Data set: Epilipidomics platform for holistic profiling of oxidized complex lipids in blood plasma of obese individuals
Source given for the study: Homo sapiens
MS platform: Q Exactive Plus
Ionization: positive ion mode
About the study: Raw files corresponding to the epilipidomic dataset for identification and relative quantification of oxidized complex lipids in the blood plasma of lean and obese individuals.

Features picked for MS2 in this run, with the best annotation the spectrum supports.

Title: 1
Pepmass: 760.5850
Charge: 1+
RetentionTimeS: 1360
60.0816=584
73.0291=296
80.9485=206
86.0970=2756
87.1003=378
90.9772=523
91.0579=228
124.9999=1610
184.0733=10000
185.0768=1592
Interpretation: Lipid: PC 34:1 (C42H82NO8P, [M+H]+).
Peaks: 60.0816 C3H10N+ | 86.0970 C5H12N+

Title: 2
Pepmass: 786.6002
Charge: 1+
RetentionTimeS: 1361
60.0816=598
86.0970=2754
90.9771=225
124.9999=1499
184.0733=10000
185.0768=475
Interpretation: phosphatidylcholine; PC 36:2; C44H84NO8P; [M+H]+.
Peaks: 60.0816 C3H10N+ | 86.0970 C5H12N+

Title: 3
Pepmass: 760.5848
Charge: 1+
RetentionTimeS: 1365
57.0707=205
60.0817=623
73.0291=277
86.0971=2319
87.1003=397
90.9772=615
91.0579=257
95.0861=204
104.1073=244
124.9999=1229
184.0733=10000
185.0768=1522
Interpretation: phosphatidylcholine; PC 34:1; C42H82NO8P; [M+H]+.
Peaks: 60.0817 C3H10N+ | 86.0971 C5H12N+

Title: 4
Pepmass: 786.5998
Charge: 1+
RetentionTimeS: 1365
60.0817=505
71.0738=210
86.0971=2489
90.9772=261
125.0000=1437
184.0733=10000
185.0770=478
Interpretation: Lipid: PC 36:2 (C44H84NO8P, [M+H]+).
Peaks: 60.0817 C3H10N+ | 86.0971 C5H12N+

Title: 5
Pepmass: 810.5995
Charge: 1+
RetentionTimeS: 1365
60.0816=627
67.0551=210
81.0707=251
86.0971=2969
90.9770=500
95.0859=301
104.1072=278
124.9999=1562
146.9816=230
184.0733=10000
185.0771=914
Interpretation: Likely formula C46H84NO8P ([M+H]+, ion C46H85NO8P+). Class: Glycerophospholipids. Confidence 0.93.
Peaks: 60.0816 C3H10N+ | 86.0971 C5H12N+

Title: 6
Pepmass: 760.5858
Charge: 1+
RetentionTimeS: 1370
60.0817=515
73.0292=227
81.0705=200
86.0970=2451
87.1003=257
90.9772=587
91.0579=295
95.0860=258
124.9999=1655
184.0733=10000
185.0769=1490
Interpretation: phosphatidylcholine; PC 34:1; C42H82NO8P; [M+H]+. Sum composition; the individual chains are not resolved.
Peaks: 60.0817 C3H10N+ | 86.0970 C5H12N+

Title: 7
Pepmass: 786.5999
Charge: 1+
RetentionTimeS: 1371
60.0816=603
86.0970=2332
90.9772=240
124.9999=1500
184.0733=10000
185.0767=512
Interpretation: PC 36:2, C44H84NO8P, [M+H]+; phosphatidylcholine by its class-specific fragments. Only the total of carbons and double bonds is known.
Peaks: 60.0816 C3H10N+ | 86.0970 C5H12N+

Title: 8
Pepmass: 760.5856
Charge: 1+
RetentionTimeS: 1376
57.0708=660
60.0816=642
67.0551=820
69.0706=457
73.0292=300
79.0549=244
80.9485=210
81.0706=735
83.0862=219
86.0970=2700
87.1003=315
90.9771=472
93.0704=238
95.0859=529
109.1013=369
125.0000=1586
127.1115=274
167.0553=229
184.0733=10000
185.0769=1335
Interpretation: phosphatidylcholine; PC 34:1; C42H82NO8P; [M+H]+.
Peaks: 57.0708 C4H9+ | 60.0816 C3H10N+ | 67.0551 C5H7+ | 69.0706 C5H9+ | 81.0706 C6H9+ | 86.0970 C5H12N+ | 95.0859 C7H11+

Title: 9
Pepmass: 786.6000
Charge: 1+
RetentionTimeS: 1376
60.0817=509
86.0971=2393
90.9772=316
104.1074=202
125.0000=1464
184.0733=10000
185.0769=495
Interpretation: Fragments are those of a phosphatidylcholine. Mass fits PC 36:2, C44H84NO8P, as [M+H]+.
Peaks: 60.0817 C3H10N+ | 86.0971 C5H12N+

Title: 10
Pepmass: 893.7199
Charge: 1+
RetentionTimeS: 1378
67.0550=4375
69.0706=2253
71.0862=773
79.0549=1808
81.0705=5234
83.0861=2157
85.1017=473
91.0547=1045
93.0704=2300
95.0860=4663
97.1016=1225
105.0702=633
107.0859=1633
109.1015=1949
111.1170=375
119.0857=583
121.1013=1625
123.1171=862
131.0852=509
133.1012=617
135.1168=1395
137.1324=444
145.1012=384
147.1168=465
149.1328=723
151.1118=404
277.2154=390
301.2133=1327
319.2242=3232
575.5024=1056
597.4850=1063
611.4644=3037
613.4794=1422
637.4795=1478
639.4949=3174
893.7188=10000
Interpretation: Ion formula probably C55H98NaO7+.
Peaks: 67.0550 C5H7+ | 69.0706 C5H9+ | 71.0862 C5H11+ | 79.0549 C6H7+ | 81.0705 C6H9+ | 83.0861 C6H11+ | 85.1017 C6H13+ | 91.0547 C7H7+ | 93.0704 C7H9+ | 95.0860 C7H11+ | 97.1016 C7H13+ | 105.0702 C8H9+ | 107.0859 C8H11+ | 109.1015 C8H13+ | 111.1170 C8H15+ | 119.0857 C9H11+ | 131.0852 C10H11+ | 137.1324 C10H17+ | 145.1012 C11H13+ | 151.1118 C10H15O+ | 277.2154 C16H30NaO2+ | 575.5024 C35H68NaO4+ | 893.7188 C55H98NaO7+ precursor

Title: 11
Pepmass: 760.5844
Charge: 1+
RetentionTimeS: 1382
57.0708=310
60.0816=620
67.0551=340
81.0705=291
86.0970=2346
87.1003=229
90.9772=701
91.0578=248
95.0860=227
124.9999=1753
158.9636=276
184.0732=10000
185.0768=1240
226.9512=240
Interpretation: PC 34:1, C42H82NO8P, [M+H]+; phosphatidylcholine by its class-specific fragments.
Peaks: 60.0816 C3H10N+ | 86.0970 C5H12N+

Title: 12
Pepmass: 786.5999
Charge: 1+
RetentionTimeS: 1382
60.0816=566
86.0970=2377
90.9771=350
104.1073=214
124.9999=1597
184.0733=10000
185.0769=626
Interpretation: phosphatidylcholine; PC 36:2; C44H84NO8P; [M+H]+.
Peaks: 60.0816 C3H10N+ | 86.0970 C5H12N+
